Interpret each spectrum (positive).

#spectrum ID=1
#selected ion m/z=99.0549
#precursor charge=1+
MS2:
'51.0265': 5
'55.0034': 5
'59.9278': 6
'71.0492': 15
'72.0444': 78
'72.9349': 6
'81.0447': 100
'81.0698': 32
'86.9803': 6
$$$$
C4H7N2O+; most likely C4H6N2O as [M+H]+. No structure assigned. Retention 185 s.
Peak assignments: m/z 81.0447 C4H5N2+ (loss of H2O) | m/z 72.0444 C3H6NO+ (loss of HCN)
Ranked candidates for C4H6N2O [M+H]+: 1H-imidazol-5-ylmethanol, OCc1cnc[nH]1 (20%) | 4,5-dihydropyrimidin-5-ol, OC1C=NC=NC1 (9%) | N-(cyanomethyl)acetamide, CC(=O)NCC#N (3%) | something else (68%)

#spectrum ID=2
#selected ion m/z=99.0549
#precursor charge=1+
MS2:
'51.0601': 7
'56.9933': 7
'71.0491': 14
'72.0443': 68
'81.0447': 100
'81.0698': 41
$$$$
C4H7N2O+; most likely C4H6N2O as [M+H]+. No structure assigned. Retention 217 s.
Peak assignments: m/z 81.0447 C4H5N2+ (loss of H2O) | m/z 72.0443 C3H6NO+ (loss of HCN)
Ranked candidates for C4H6N2O [M+H]+: 1H-imidazol-5-ylmethanol, OCc1cnc[nH]1 (20%) | 4,5-dihydropyrimidin-5-ol, OC1C=NC=NC1 (9%) | N-(cyanomethyl)acetamide, CC(=O)NCC#N (3%) | something else (68%)

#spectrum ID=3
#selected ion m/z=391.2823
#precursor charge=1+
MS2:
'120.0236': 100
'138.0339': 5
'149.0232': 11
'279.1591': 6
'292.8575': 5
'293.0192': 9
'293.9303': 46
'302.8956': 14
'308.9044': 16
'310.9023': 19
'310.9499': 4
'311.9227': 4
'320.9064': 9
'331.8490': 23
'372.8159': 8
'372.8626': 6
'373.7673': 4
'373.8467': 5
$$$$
Unknown. Retention 420 s.

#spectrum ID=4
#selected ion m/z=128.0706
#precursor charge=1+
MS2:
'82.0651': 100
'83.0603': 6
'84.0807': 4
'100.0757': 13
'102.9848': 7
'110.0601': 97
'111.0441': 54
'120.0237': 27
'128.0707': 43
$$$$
The ion is C6H10NO2+. Retention 493 s.
Peak assignments: m/z 128.0707 C6H10NO2+ precursor | m/z 111.0441 C6H7O2+ (loss of NH3) | m/z 110.0601 C6H8NO+ (loss of H2O) | m/z 100.0757 C5H10NO+ (loss of CO) | m/z 82.0651 C5H8N+ (loss of CH2O2)

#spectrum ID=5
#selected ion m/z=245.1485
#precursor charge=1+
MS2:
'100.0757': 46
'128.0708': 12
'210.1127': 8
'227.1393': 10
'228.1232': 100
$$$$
The ion is C11H21N2O4+. Retention 590 s.
Peak assignments: m/z 228.1232 C11H18NO4+ (loss of NH3) | m/z 227.1393 C11H19N2O3+ (loss of H2O) | m/z 210.1127 C11H16NO3+ (loss of H2O + NH3) | m/z 128.0708 C6H10NO2+ | m/z 100.0757 C5H10NO+

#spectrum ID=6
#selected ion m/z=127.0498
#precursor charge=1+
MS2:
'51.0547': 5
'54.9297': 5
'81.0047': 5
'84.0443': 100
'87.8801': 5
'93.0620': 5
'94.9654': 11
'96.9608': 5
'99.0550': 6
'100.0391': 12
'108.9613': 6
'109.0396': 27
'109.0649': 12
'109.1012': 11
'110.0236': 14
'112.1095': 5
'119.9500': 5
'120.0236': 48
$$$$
C5H7N2O2+; most likely C5H6N2O2 as [M+H]+. No structure assigned. Retention 626 s.
Peak assignments: m/z 110.0236 C5H4NO2+ (loss of NH3) | m/z 109.0396 C5H5N2O+ (loss of H2O) | m/z 100.0391 C4H6NO2+ (loss of HCN) | m/z 99.0550 C4H7N2O+ (loss of CO) | m/z 84.0443 C4H6NO+ (loss of HNCO)
Ranked candidates for C5H6N2O2 [M+H]+: Thymine, Cc1cnc(O)nc1O (21%) | 6-methyl-1H-pyrimidine-2,4-dione, Cc1cc(=O)[nH]c(=O)[nH]1 (9%) | something else (70%)

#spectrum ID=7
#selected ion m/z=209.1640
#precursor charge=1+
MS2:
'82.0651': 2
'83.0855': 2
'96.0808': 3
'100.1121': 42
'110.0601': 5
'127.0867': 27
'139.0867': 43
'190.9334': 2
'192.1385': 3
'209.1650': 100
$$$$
C12H21N2O+; most likely C12H20N2O as [M+H]+. No structure assigned. Retention 762 s.
Peak assignments: m/z 209.1650 C12H21N2O+ precursor | m/z 192.1385 C12H18NO+ (loss of NH3) | m/z 139.0867 C7H11N2O+ (loss of C5H10) | m/z 127.0867 C6H11N2O+ (loss of C6H10) | m/z 110.0601 C6H8NO+ (loss of C6H13N) | m/z 100.1121 C6H14N+ | m/z 96.0808 C6H10N+ | m/z 83.0855 C6H11+

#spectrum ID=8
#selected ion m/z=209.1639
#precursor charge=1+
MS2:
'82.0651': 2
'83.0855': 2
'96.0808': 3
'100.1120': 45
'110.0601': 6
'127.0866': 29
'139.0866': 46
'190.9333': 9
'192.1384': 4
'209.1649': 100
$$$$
C12H21N2O+; most likely C12H20N2O as [M+H]+. No structure assigned. Retention 797 s.
Peak assignments: m/z 209.1649 C12H21N2O+ precursor | m/z 192.1384 C12H18NO+ (loss of NH3) | m/z 139.0866 C7H11N2O+ (loss of C5H10) | m/z 127.0866 C6H11N2O+ (loss of C6H10) | m/z 110.0601 C6H8NO+ (loss of C6H13N) | m/z 100.1120 C6H14N+ | m/z 96.0808 C6H10N+ | m/z 83.0855 C6H11+

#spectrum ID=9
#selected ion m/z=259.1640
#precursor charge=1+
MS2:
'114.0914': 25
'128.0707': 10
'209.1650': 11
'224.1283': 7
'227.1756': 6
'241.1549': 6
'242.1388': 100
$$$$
C12H23N2O4+; most likely C12H22N2O4 as [M+H]+. No structure assigned. Retention 808 s.
Peak assignments: m/z 242.1388 C12H20NO4+ (loss of NH3) | m/z 241.1549 C12H21N2O3+ (loss of H2O) | m/z 224.1283 C12H18NO3+ (loss of H2O + NH3) | m/z 128.0707 C6H10NO2+ | m/z 114.0914 C6H12NO+
Ranked candidates for C12H22N2O4 [M+H]+: NC(=O)CCCCC(=O)NCCCCCC(=O)O (in silico) (12%) | something else (88%)

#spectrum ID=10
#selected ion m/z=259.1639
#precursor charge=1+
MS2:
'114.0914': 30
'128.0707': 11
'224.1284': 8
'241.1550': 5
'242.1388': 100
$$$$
C12H23N2O4+; most likely C12H22N2O4 as [M+H]+. No structure assigned. Retention 842 s.
Peak assignments: m/z 242.1388 C12H20NO4+ (loss of NH3) | m/z 241.1550 C12H21N2O3+ (loss of H2O) | m/z 224.1284 C12H18NO3+ (loss of H2O + NH3) | m/z 128.0707 C6H10NO2+ | m/z 114.0914 C6H12NO+
Ranked candidates for C12H22N2O4 [M+H]+: NC(=O)CCCCC(=O)NCCCCCC(=O)O (in silico) (12%) | something else (88%)

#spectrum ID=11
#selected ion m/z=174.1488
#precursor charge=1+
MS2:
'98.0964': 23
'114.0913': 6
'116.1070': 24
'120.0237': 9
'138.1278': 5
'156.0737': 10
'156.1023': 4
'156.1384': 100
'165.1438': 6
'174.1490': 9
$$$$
C9H20NO2+; most likely C9H19NO2 as [M+H]+. No structure assigned. Retention 863 s.
Peak assignments: m/z 174.1490 C9H20NO2+ precursor | m/z 156.1384 C9H18NO+ (loss of H2O) | m/z 138.1278 C9H16N+ (loss of 2 H2O) | m/z 116.1070 C6H14NO+ (loss of C3H6O) | m/z 114.0913 C6H12NO+ (loss of C3H8O) | m/z 98.0964 C6H12N+ (loss of C3H8O2)

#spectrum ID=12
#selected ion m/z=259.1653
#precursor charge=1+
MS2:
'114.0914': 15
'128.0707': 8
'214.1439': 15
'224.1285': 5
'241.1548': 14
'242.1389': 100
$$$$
C12H23N2O4+; most likely C12H22N2O4 as [M+H]+. No structure assigned. Retention 911 s.
Peak assignments: m/z 242.1389 C12H20NO4+ (loss of NH3) | m/z 241.1548 C12H21N2O3+ (loss of H2O) | m/z 224.1285 C12H18NO3+ (loss of H2O + NH3) | m/z 214.1439 C11H20NO3+ (loss of CH3NO) | m/z 128.0707 C6H10NO2+ | m/z 114.0914 C6H12NO+
Ranked candidates for C12H22N2O4 [M+H]+: NC(=O)CCCCC(=O)NCCCCCC(=O)O (in silico) (12%) | something else (88%)

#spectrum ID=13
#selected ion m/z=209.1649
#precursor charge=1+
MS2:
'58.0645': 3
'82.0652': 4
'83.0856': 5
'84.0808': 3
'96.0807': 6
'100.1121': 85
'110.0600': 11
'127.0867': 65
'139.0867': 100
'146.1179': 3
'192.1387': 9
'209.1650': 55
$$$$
C12H21N2O+; most likely C12H20N2O as [M+H]+. No structure assigned. Retention 923 s.
Peak assignments: m/z 209.1650 C12H21N2O+ precursor | m/z 192.1387 C12H18NO+ (loss of NH3) | m/z 139.0867 C7H11N2O+ (loss of C5H10) | m/z 127.0867 C6H11N2O+ (loss of C6H10) | m/z 110.0600 C6H8NO+ (loss of C6H13N) | m/z 100.1121 C6H14N+ | m/z 96.0807 C6H10N+ | m/z 83.0856 C6H11+ | m/z 82.0652 C5H8N+

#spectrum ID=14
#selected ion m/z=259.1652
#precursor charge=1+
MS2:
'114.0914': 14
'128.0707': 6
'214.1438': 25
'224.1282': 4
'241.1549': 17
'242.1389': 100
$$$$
C12H23N2O4+; most likely C12H22N2O4 as [M+H]+. No structure assigned. Retention 946 s.
Peak assignments: m/z 242.1389 C12H20NO4+ (loss of NH3) | m/z 241.1549 C12H21N2O3+ (loss of H2O) | m/z 214.1438 C11H20NO3+ (loss of CH3NO) | m/z 128.0707 C6H10NO2+ | m/z 114.0914 C6H12NO+
Ranked candidates for C12H22N2O4 [M+H]+: NC(=O)CCCCC(=O)NCCCCCC(=O)O (in silico) (12%) | something else (88%)

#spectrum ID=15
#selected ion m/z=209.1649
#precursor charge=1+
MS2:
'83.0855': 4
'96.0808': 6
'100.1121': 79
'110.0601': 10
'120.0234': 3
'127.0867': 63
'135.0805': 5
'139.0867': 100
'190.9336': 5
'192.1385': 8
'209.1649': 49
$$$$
C12H21N2O+; most likely C12H20N2O as [M+H]+. No structure assigned. Retention 957 s.
Peak assignments: m/z 209.1649 C12H21N2O+ precursor | m/z 192.1385 C12H18NO+ (loss of NH3) | m/z 139.0867 C7H11N2O+ (loss of C5H10) | m/z 135.0805 C9H11O+ (loss of C3H10N2) | m/z 127.0867 C6H11N2O+ (loss of C6H10) | m/z 110.0601 C6H8NO+ (loss of C6H13N) | m/z 100.1121 C6H14N+ | m/z 96.0808 C6H10N+ | m/z 83.0855 C6H11+

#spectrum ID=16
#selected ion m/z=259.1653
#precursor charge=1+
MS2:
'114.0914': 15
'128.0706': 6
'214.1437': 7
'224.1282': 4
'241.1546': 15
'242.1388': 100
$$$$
C12H23N2O4+; most likely C12H22N2O4 as [M+H]+. No structure assigned. Retention 981 s.
Peak assignments: m/z 242.1388 C12H20NO4+ (loss of NH3) | m/z 241.1546 C12H21N2O3+ (loss of H2O) | m/z 224.1282 C12H18NO3+ (loss of H2O + NH3) | m/z 214.1437 C11H20NO3+ (loss of CH3NO) | m/z 128.0706 C6H10NO2+ | m/z 114.0914 C6H12NO+
Ranked candidates for C12H22N2O4 [M+H]+: NC(=O)CCCCC(=O)NCCCCCC(=O)O (in silico) (12%) | something else (88%)

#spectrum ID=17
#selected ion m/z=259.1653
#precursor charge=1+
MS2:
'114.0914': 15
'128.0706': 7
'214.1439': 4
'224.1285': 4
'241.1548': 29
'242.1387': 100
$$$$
C12H23N2O4+; most likely C12H22N2O4 as [M+H]+. No structure assigned. Retention 1021 s.
Peak assignments: m/z 242.1387 C12H20NO4+ (loss of NH3) | m/z 241.1548 C12H21N2O3+ (loss of H2O) | m/z 128.0706 C6H10NO2+ | m/z 114.0914 C6H12NO+
Ranked candidates for C12H22N2O4 [M+H]+: NC(=O)CCCCC(=O)NCCCCCC(=O)O (in silico) (12%) | something else (88%)

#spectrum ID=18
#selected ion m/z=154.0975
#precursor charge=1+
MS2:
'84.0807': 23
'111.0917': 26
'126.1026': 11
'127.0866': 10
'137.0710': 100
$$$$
The ion is C7H12N3O+. Retention 1040 s.
Peak assignments: m/z 137.0710 C7H9N2O+ (loss of NH3) | m/z 127.0866 C6H11N2O+ (loss of HCN) | m/z 126.1026 C6H12N3+ (loss of CO) | m/z 111.0917 C6H11N2+ (loss of HNCO) | m/z 84.0807 C5H10N+ (loss of C2H2N2O)

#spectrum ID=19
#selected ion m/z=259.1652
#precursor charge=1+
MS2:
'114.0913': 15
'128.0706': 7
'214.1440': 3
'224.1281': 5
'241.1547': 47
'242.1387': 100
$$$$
C12H23N2O4+; most likely C12H22N2O4 as [M+H]+. No structure assigned. Retention 1057 s.
Peak assignments: m/z 242.1387 C12H20NO4+ (loss of NH3) | m/z 241.1547 C12H21N2O3+ (loss of H2O) | m/z 224.1281 C12H18NO3+ (loss of H2O + NH3) | m/z 128.0706 C6H10NO2+ | m/z 114.0913 C6H12NO+
Ranked candidates for C12H22N2O4 [M+H]+: NC(=O)CCCCC(=O)NCCCCCC(=O)O (in silico) (12%) | something else (88%)

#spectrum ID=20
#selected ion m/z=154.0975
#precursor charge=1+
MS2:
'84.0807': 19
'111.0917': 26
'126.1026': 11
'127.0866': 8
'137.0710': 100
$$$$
The ion is C7H12N3O+. Retention 1070 s.
Peak assignments: m/z 137.0710 C7H9N2O+ (loss of NH3) | m/z 127.0866 C6H11N2O+ (loss of HCN) | m/z 126.1026 C6H12N3+ (loss of CO) | m/z 111.0917 C6H11N2+ (loss of HNCO) | m/z 84.0807 C5H10N+ (loss of C2H2N2O)

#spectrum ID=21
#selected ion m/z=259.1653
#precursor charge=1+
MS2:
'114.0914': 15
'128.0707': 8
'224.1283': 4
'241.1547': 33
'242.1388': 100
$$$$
C12H23N2O4+; most likely C12H22N2O4 as [M+H]+. No structure assigned. Retention 1090 s.
Peak assignments: m/z 242.1388 C12H20NO4+ (loss of NH3) | m/z 241.1547 C12H21N2O3+ (loss of H2O) | m/z 128.0707 C6H10NO2+ | m/z 114.0914 C6H12NO+
Ranked candidates for C12H22N2O4 [M+H]+: NC(=O)CCCCC(=O)NCCCCCC(=O)O (in silico) (12%) | something else (88%)

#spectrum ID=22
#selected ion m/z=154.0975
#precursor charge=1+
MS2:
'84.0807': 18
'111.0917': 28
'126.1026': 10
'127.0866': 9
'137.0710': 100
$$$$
The ion is C7H12N3O+. Retention 1106 s.
Peak assignments: m/z 137.0710 C7H9N2O+ (loss of NH3) | m/z 127.0866 C6H11N2O+ (loss of HCN) | m/z 126.1026 C6H12N3+ (loss of CO) | m/z 111.0917 C6H11N2+ (loss of HNCO) | m/z 84.0807 C5H10N+ (loss of C2H2N2O)

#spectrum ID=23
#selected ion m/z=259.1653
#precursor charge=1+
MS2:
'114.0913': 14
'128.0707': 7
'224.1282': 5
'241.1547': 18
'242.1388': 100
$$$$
C12H23N2O4+; most likely C12H22N2O4 as [M+H]+. No structure assigned. Retention 1128 s.
Peak assignments: m/z 242.1388 C12H20NO4+ (loss of NH3) | m/z 241.1547 C12H21N2O3+ (loss of H2O) | m/z 224.1282 C12H18NO3+ (loss of H2O + NH3) | m/z 128.0707 C6H10NO2+ | m/z 114.0913 C6H12NO+
Ranked candidates for C12H22N2O4 [M+H]+: NC(=O)CCCCC(=O)NCCCCCC(=O)O (in silico) (12%) | something else (88%)

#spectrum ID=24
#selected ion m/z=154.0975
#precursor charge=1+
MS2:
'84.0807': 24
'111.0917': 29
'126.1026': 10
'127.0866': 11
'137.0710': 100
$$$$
The ion is C7H12N3O+. Retention 1143 s.
Peak assignments: m/z 137.0710 C7H9N2O+ (loss of NH3) | m/z 127.0866 C6H11N2O+ (loss of HCN) | m/z 126.1026 C6H12N3+ (loss of CO) | m/z 111.0917 C6H11N2+ (loss of HNCO) | m/z 84.0807 C5H10N+ (loss of C2H2N2O)

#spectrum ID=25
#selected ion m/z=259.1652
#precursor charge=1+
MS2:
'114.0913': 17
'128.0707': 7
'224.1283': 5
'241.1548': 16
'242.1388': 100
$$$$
C12H23N2O4+; most likely C12H22N2O4 as [M+H]+. No structure assigned. Retention 1161 s.
Peak assignments: m/z 242.1388 C12H20NO4+ (loss of NH3) | m/z 241.1548 C12H21N2O3+ (loss of H2O) | m/z 224.1283 C12H18NO3+ (loss of H2O + NH3) | m/z 128.0707 C6H10NO2+ | m/z 114.0913 C6H12NO+
Ranked candidates for C12H22N2O4 [M+H]+: NC(=O)CCCCC(=O)NCCCCCC(=O)O (in silico) (12%) | something else (88%)

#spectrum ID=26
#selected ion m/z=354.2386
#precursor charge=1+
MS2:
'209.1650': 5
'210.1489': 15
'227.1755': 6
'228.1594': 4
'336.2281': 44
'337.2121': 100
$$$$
The ion is C18H32N3O4+. Retention 1221 s.
Peak assignments: m/z 337.2121 C18H29N2O4+ (loss of NH3) | m/z 336.2281 C18H30N3O3+ (loss of H2O) | m/z 228.1594 C12H22NO3+ | m/z 227.1755 C12H23N2O2+ | m/z 210.1489 C12H20NO2+ | m/z 209.1650 C12H21N2O+

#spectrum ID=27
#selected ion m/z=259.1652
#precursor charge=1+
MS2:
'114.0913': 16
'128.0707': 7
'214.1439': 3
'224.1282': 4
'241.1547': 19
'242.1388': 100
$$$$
C12H23N2O4+; most likely C12H22N2O4 as [M+H]+. No structure assigned. Retention 1234 s.
Peak assignments: m/z 242.1388 C12H20NO4+ (loss of NH3) | m/z 241.1547 C12H21N2O3+ (loss of H2O) | m/z 224.1282 C12H18NO3+ (loss of H2O + NH3) | m/z 128.0707 C6H10NO2+ | m/z 114.0913 C6H12NO+
Ranked candidates for C12H22N2O4 [M+H]+: NC(=O)CCCCC(=O)NCCCCCC(=O)O (in silico) (12%) | something else (88%)

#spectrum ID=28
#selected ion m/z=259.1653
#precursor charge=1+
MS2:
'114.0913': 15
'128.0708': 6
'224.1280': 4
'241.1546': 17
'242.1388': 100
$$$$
C12H23N2O4+; most likely C12H22N2O4 as [M+H]+. No structure assigned. Retention 1269 s.
Peak assignments: m/z 242.1388 C12H20NO4+ (loss of NH3) | m/z 241.1546 C12H21N2O3+ (loss of H2O) | m/z 224.1280 C12H18NO3+ (loss of H2O + NH3) | m/z 128.0708 C6H10NO2+ | m/z 114.0913 C6H12NO+
Ranked candidates for C12H22N2O4 [M+H]+: NC(=O)CCCCC(=O)NCCCCCC(=O)O (in silico) (12%) | something else (88%)

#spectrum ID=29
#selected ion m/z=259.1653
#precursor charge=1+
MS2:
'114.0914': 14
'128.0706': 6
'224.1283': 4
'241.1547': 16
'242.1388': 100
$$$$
C12H23N2O4+; most likely C12H22N2O4 as [M+H]+. No structure assigned. Retention 1304 s.
Peak assignments: m/z 242.1388 C12H20NO4+ (loss of NH3) | m/z 241.1547 C12H21N2O3+ (loss of H2O) | m/z 128.0706 C6H10NO2+ | m/z 114.0914 C6H12NO+
Ranked candidates for C12H22N2O4 [M+H]+: NC(=O)CCCCC(=O)NCCCCCC(=O)O (in silico) (12%) | something else (88%)

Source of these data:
Source given for the study: environmental samples
MS platform: LTQ Orbitrap Velos Pro
Microcosm type: abiotic
Treatment: DBNPA biocide
Material: stream water
Setting: East Elk stream
Health: hydraulic fracturing unimpacted
Time: day 21
Title: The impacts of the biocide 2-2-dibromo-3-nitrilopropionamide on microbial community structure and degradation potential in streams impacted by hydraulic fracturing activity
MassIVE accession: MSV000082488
